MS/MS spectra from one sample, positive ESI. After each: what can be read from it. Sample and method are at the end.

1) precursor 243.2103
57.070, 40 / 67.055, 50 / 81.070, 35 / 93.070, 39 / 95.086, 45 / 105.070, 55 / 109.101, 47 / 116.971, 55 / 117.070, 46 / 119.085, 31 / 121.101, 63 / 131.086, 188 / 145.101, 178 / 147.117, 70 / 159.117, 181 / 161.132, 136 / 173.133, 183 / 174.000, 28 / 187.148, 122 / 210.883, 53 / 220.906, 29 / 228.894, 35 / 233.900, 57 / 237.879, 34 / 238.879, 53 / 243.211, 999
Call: Composition C18H27+; not identified further. Observed at 5.9 min.
Structure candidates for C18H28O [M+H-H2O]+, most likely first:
- 0.04 CCC=CCC=CCC=CC=CC(O)CC=CCC (in silico)
- 0.03 CCC=CCC=CC=CC(O)CC=CCC=CCC (in silico)
- 0.03 CCC=CCC=CCC=CCC=CC=CC(O)CC (in silico)
- 0.90 something else
Peak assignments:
- 243.211: C18H27+ (precursor)
- 187.148: C14H19+
- 173.133: C13H17+
- 161.132: C12H17+
- 159.117: C12H15+
- 147.117: C11H15+
- 145.101: C11H13+
- 131.086: C10H11+
- 121.101: C9H13+
- 119.085: C9H11+
- 117.070: C9H9+
- 109.101: C8H13+
- 105.070: C8H9+
- 95.086: C7H11+
- 93.070: C7H9+
- 81.070: C6H9+
- 67.055: C5H7+
- 57.070: C4H9+

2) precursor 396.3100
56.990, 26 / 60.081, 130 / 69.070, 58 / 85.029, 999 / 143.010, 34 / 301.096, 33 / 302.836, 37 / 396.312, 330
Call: Composition C23H42NO4+; not identified further. Likely class: Fatty Acyls. Observed at 5.8 min.
Peak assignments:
- 396.312: C23H42NO4+ (precursor)
- 85.029: C4H5O2+
- 69.070: C5H9+
- 60.081: C3H10N+

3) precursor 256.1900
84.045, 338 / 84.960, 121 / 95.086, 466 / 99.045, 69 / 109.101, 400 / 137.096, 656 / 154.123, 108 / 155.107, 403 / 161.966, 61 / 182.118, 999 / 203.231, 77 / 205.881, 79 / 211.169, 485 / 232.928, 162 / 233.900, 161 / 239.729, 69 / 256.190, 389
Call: Composition C14H26NO3+; not identified further. Observed at 5.9 min.
Peak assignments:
- 256.190: C14H26NO3+ (precursor)
- 211.169: C13H23O2+
- 182.118: C10H16NO2+
- 155.107: C9H15O2+
- 154.123: C9H16NO+
- 137.096: C9H13O+
- 109.101: C8H13+
- 99.045: C5H7O2+
- 95.086: C7H11+
- 84.045: C4H6NO+

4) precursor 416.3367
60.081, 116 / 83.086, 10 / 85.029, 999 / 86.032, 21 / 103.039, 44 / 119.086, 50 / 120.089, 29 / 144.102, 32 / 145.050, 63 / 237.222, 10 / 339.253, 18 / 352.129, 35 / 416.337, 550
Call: Level 3: CAR 16:0;O | C23H45NO5 | [M+H]+. Only the carbons, unsaturation and extra oxygens of the chain are known. Observed at 5.9 min.
Peak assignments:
- 416.337: C23H46NO5+ (precursor)
- 145.050: C6H9O4+
- 119.086: C9H11+
- 103.039: C4H7O3+
- 85.029: C4H5O2+
- 60.081: C3H10N+

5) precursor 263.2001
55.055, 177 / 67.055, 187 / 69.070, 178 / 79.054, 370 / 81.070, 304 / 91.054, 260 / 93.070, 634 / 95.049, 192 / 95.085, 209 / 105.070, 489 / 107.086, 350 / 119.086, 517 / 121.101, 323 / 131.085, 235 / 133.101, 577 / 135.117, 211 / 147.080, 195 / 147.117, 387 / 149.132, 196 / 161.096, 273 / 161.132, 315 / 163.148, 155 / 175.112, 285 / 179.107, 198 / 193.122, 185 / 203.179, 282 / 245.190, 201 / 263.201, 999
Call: Composition C17H27O2+; not identified further. Observed at 5.8 min.
Peak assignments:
- 263.201: C17H27O2+ (precursor)
- 245.190: C17H25O+
- 203.179: C15H23+
- 193.122: C12H17O2+
- 179.107: C11H15O2+
- 175.112: C12H15O+
- 163.148: C12H19+
- 161.132: C12H17+
- 161.096: C11H13O+
- 149.132: C11H17+
- 147.117: C11H15+
- 147.080: C10H11O+
- 135.117: C10H15+
- 133.101: C10H13+
- 131.085: C10H11+
- 121.101: C9H13+
- 119.086: C9H11+
- 107.086: C8H11+
- 105.070: C8H9+
- 95.085: C7H11+
- 95.049: C6H7O+
- 93.070: C7H9+
- 91.054: C7H7+
- 81.070: C6H9+
- 79.054: C6H7+
- 69.070: C5H9+
- 67.055: C5H7+
- 55.055: C4H7+

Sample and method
Source: Mus musculus
Instrument: Q Exactive
Study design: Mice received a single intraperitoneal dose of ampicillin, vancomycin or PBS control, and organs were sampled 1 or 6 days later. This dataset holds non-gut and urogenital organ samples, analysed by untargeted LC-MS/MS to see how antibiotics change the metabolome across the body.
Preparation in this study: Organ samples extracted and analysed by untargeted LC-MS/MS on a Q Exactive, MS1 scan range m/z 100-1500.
Sample metadata: sex: female; material: heart
Study: ABX 3D Mouse Plates 22-28
